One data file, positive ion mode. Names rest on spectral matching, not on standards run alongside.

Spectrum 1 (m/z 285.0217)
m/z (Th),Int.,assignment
80.0503,306,C5H6N+
92.0500,4165,C6H6N+
92.0795,388,
93.0518,588,
96.0423,365,
108.0446,9999,C6H6NO+
108.0705,353,
109.0472,894,
110.0430,424,
110.0595,1588,C6H8NO+
111.0799,259,
115.0526,388,
129.9955,424,
130.0187,2258,
132.0135,671,
139.0742,353,
140.9972,412,
142.0728,459,
156.0125,6303,
157.0130,471,
158.0070,329,
161.0997,400,
167.0790,377,
168.0121,400,
168.0788,388,
181.0511,341,
184.0764,812,
199.0727,353,
210.0142,341,
231.0588,706,
235.0963,341,
281.1282,353,
283.1518,329,
-> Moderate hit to Sulfachloropyridazine, n1nc(NS(=O)(=O)c2ccc(N)cc2)ccc1Cl; C10H9ClN4O2S as [M+H]+. The formula is firmer than the structure. (Benzene and substituted derivatives). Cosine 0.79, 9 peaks. tR 2.6 min.

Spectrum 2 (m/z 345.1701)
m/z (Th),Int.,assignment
83.0483,800,C5H7O+
91.0563,1040,
99.0440,987,C5H7O2+
103.0535,1280,C8H7+
107.0149,826,
131.0473,1546,
133.0659,880,C9H9O+
135.0796,1520,C9H11O+
137.0602,9999,C8H9O2+
138.0632,2881,
139.0650,880,
140.0470,666,
143.0891,773,
144.0667,906,
145.0682,746,
151.0794,2346,
155.1080,1787,
163.0495,800,
163.0805,1013,
177.0873,1254,
181.0489,2480,C9H9O4+
182.0512,1653,
182.0818,800,
185.0063,933,
193.0484,746,C10H9O4+
193.1165,853,
215.0361,1040,
221.0474,666,
231.1062,1200,
238.0953,800,
241.0853,1120,C15H13O3+
263.1012,666,
265.0853,1120,C17H13O3+ (C3H12O2 lost)
290.1787,800,
293.1921,906,
317.2031,853,
-> Composition C20H25O5+; not identified further. Estimated probability 1.00. tR 3.0 min.
Chance of each structure: Secoisolariciresinol, COc1cc(CC(CO)C(CO)Cc2ccc(O)c(OC)c2)ccc1O as [M+H-H2O]+ (26%) | 3,4-Divanillyltetrahydrofuran, COc1cc(CC2COCC2Cc2ccc(O)c(OC)c2)ccc1O as [M+H]+ (15%) | something else (59%)

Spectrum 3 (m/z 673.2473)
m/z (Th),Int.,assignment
109.0274,414,C6H5O2+
121.0763,273,
127.0358,280,
133.0618,449,
137.0579,1676,
151.0387,8798,C8H7O3+
151.0738,344,
152.0422,575,
163.0750,856,C10H11O2+
165.1284,273,
169.0500,961,C8H9O4+
177.0919,491,C11H13O2+
181.0495,9999,C9H9O4+
181.1477,245,
182.0529,1080,
183.0544,323,
189.0970,266,
199.0595,701,C9H11O5+
219.1013,252,
222.0757,280,
235.1116,330,
253.0649,266,
287.1269,596,C17H19O4+
295.0838,1122,
295.1290,344,
301.1009,259,
307.1053,252,
313.0903,1466,C14H17O8+
313.1464,505,
323.1252,330,
325.0916,589,C15H17O8+
327.1600,266,
343.1027,498,C15H19O9+
349.2241,442,
367.2040,287,
409.1068,266,
-> Composition C34H41O14+; not identified further. Estimated probability 0.97. tR 3.5 min.

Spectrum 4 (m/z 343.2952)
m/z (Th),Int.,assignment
93.0727,360,
95.0847,419,C7H11+
96.0881,380,
97.1021,389,
107.0858,565,C8H11+
109.0680,312,
109.1022,721,C8H13+
119.0837,302,
123.1160,331,
125.0900,243,
135.0807,448,C9H11O+
135.1184,604,
139.1140,292,
163.1127,312,
166.1637,380,
175.1114,253,
183.1761,1217,
226.2161,1110,C14H28NO+
240.2332,9999,C15H30NO+
241.2064,438,
241.2347,1645,
242.1992,302,
242.2354,341,
-> Composition C19H39N2O3+; not identified further. Class: Carboxylic acids and derivatives. Estimated probability 1.00. tR 4.9 min.

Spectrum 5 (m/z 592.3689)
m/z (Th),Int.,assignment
83.0876,1593,
95.0868,1194,
97.1004,2058,C7H13+
107.0847,1327,C8H11+
111.0782,1128,
125.0958,7675,C8H13O+
126.1006,1814,
135.0804,1150,C9H11O+
139.0744,1172,
153.0903,2456,C9H13O2+
171.1011,4689,C9H15O3+
178.1275,1460,
189.1111,8407,C9H17O4+
190.1179,2058,
213.1138,1194,C14H15NO+•
227.1276,9999,C12H19O4+
241.1410,1969,
245.1390,7211,C12H21O5+
259.1605,1305,
267.1212,1128,C14H19O5+
277.1771,1350,
295.1859,1460,
311.1256,4091,
333.1680,1194,
369.2275,5639,C20H33O6+
370.2325,2810,
387.2389,5776,C20H35O7+
388.2422,3318,
397.2225,3120,
397.2594,1172,C22H37O6+
415.2323,3164,C21H35O8+
417.2393,1084,
539.3185,4401,C29H47O9+ (2 H2O + NH3 lost)
540.3207,1217,
557.3284,2676,
558.3259,1814,C28H48NO10+ (CH6O lost)
-> Likely formula C29H50O11 ([M+NH4]+, ion C29H54NO11+). Estimated probability 0.96. tR 5.2 min.

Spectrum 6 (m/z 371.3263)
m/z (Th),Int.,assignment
81.0710,685,
95.0847,560,C7H11+
107.0695,477,C4H11O3+
109.0993,643,
121.1038,622,
136.9236,1058,
149.1200,705,
163.0747,643,C10H11O2+
171.0275,685,
177.1277,851,C12H17O+
179.1083,747,
190.9557,788,
211.2036,436,
212.2161,726,
219.1767,622,
225.1665,415,
255.2313,4668,C16H31O2+
255.2781,622,C16H35N2+
268.2629,9999,C17H34NO+
269.2683,2428,
273.1847,664,
279.2047,685,
291.1901,809,
306.1641,664,
369.4286,560,
-> Composition C21H43N2O3+; not identified further. Estimated probability 0.98. tR 5.7 min.

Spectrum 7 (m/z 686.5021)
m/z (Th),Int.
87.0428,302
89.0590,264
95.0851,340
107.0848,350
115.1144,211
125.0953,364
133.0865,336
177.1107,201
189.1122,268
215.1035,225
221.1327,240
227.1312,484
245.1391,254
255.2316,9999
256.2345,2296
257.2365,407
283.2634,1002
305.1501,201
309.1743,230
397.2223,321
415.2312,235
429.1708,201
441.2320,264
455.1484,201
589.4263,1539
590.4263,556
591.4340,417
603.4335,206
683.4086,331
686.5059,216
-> No confident match or formula. tR 6.9 min.

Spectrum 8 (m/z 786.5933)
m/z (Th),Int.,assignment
133.0857,333,
171.1380,2109,C10H19O2+
177.1111,439,C8H17O4+
227.1998,2391,C14H27O2+
228.2060,424,
311.2949,9999,C20H39O2+
312.2968,1933,
313.3047,469,
355.3233,208,
784.5728,250,
786.5961,586,precursor
-> Likely formula C40H80O13 ([M+NH4]+, ion C40H84NO13+). Estimated probability 0.95. tR 8.0 min.
Chance of each structure for C40H80O13 [M+NH4]+: CCCCCCCCCCCCCCCCCC(=O)OCCOCCOCCOCCOCCOCCOCCOCCOCCOCCOCCO (50%) | CC(C)CCCCCCCCCCCCCCC(=O)OCCOCCOCCOCCOCCOCCOCCOCCOCCOCCOCCO (in silico) (3%) | something else (47%)

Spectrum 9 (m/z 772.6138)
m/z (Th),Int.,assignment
85.1012,388,
89.0596,3235,C4H9O2+
99.1172,460,C7H15+
111.1184,793,
117.0908,1648,C6H13O2+
127.1492,655,C9H19+
131.0686,694,
133.0856,9999,C6H13O3+
134.0889,832,
141.1651,671,
169.1956,422,C12H25+
177.1119,5854,C8H17O4+
178.1161,449,
179.1277,416,C8H19O4+
183.2085,544,
197.2274,511,C14H29+
211.2403,416,
219.1201,372,
221.1380,1215,C10H21O5+
239.1585,505,
254.2924,511,
265.1642,583,C12H25O6+
283.1769,444,C12H27O7+
297.3142,1104,C20H41O+
309.1862,488,C21H25O2+
327.1999,449,C14H31O8+
341.3422,1482,C22H45O2+
342.3417,655,
371.2268,377,
385.3663,671,C24H49O3+
415.2541,793,C18H39O10+
503.3039,882,C22H47O12+
755.5853,1942,C40H83O12+ (NH3 lost)
756.5896,1421,
757.5871,821,
772.6115,4211,precursor
-> Likely formula C40H82O12 ([M+NH4]+, ion C40H86NO12+). Class: Organooxygen compounds. Estimated probability 0.96. tR 8.3 min.
Chance of each structure for C40H82O12 [M+NH4]+: CCCCCCCCCCCCCCCCCCOCCOCCOCCOCCOCCOCCOCCOCCOCCOCCOCCO (45%) | something else (55%)

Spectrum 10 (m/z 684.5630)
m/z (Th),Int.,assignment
89.0590,6694,
95.0878,1079,
97.1010,1520,C7H13+
111.1177,870,C8H15+
117.0909,1079,C6H13O2+
133.0858,9999,
134.0892,1102,
177.1130,4675,
178.1148,1322,
183.2087,1033,
189.1134,1195,C9H17O4+
195.0993,812,
197.2271,882,C14H29+
221.1396,1972,
227.1283,975,C12H19O4+
227.1997,2169,C14H27O2+
239.1479,975,C10H23O6+
255.2321,847,C16H31O2+
309.1889,719,C14H29O7+
341.3432,1612,C22H45O2+
371.2296,1311,C16H35O9+
385.3699,1380,
386.3728,847,
398.2298,754,
415.2531,1415,C18H39O10+
439.2025,788,
440.2118,893,
495.2668,788,
496.2689,859,
497.3844,1033,
667.5339,3435,C36H75O10+ (NH3 lost)
668.5372,2007,
669.5452,742,
681.3622,859,
681.4827,1195,
684.5601,2795,precursor
-> Likely formula C36H74O10 ([M+NH4]+, ion C36H78NO10+). Class: Organooxygen compounds. Estimated probability 0.91. tR 8.4 min.
Chance of each structure for C36H74O10 [M+NH4]+: CCCCCCCCCCCCCCCCCCOCCOCCOCCOCCOCCOCCOCCOCCOCCO (50%) | something else (50%)

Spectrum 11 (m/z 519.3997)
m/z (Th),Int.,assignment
105.0689,330,
217.1198,359,
263.1611,9999,C14H24NaO3+
264.1636,1930,
519.3974,2190,precursor
-> Likely formula C30H56O5 ([M+Na]+, ion C30H56NaO5+). Class: Fatty Acyls. Estimated probability 0.97. tR 9.1 min.

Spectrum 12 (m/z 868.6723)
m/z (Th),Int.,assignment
133.0851,207,
199.1688,770,C12H23O2+
200.1715,258,
227.2011,9149,C14H27O2+
228.2034,1625,
255.2323,9999,C16H31O2+
256.2364,1422,
257.2396,350,
283.2641,1339,C18H35O2+
284.2700,255,
299.2582,241,
868.6729,1517,precursor
-> Likely formula C46H90O13 ([M+NH4]+, ion C46H94NO13+). Class: Glycerolipids. Estimated probability 0.91. tR 9.2 min.
Chance of each structure for C46H90O13 [M+NH4]+: CCCCCCCCCCCCCC(=O)OCCOCCOCCOCCOCCOCCOCCOCCOCCOCCOC(=O)CCCCCCCCCCC (in silico) (22%) | something else (78%)

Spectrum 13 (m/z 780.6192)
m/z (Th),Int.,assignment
199.1693,414,C12H23O2+
227.2011,7743,C14H27O2+
228.2039,1278,
229.2074,237,
255.2321,9999,C16H31O2+
256.2356,1592,
283.2642,510,C18H35O2+
780.6165,659,precursor
-> Likely formula C42H82O11 ([M+NH4]+, ion C42H86NO11+). Class: Glycerolipids. Estimated probability 0.95. tR 9.2 min.
Chance of each structure for C42H82O11 [M+NH4]+: CCCCCCCCCCCCCC(=O)OCCOCCOCCOCCOCCOCCOCCOCCOC(=O)CCCCCCCCCCC (in silico) (21%) | something else (79%)

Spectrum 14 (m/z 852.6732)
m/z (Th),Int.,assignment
101.0604,233,
199.1677,256,
227.1996,9999,C14H27O2+
228.2028,1517,
255.2317,3471,C16H31O2+
255.2816,290,
256.2358,763,
283.2625,7651,C18H35O2+
284.2652,1503,
285.2665,298,
311.2939,420,C20H39O2+
415.3432,248,
484.2506,256,
569.3392,267,
571.3546,210,
597.4141,282,
849.5795,282,
849.6356,225,
850.6503,332,
852.6673,931,precursor
-> Likely formula C46H90O12 ([M+NH4]+, ion C46H94NO12+). Class: Glycerolipids. Estimated probability 0.91. tR 9.6 min.
Chance of each structure for C46H90O12 [M+NH4]+: CCCCCCCCCCCCCCCC(=O)OCCOCCOCCOCCOCCOCCOCCOCCOCCOC(=O)CCCCCCCCCCC (48%) | CCCCCCCCCCCCCC(=O)OCCOCCOCCOCCOCCOCCOCCOCCOCCOC(=O)CCCCCCCCCCCCC (in silico) (6%) | something else (46%)

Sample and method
Organism: Homo sapiens
Mass spectrometer: maXis
Sample: material: hand skin swab; side: Right; treatment: immunosuppressant therapy after organ transplant; method: reverse phase C18, ESI positive, maXis Impact HD; clinical group: transplant recipients, chronic illness; extract: methanol 100%; time: clinic visit
Study: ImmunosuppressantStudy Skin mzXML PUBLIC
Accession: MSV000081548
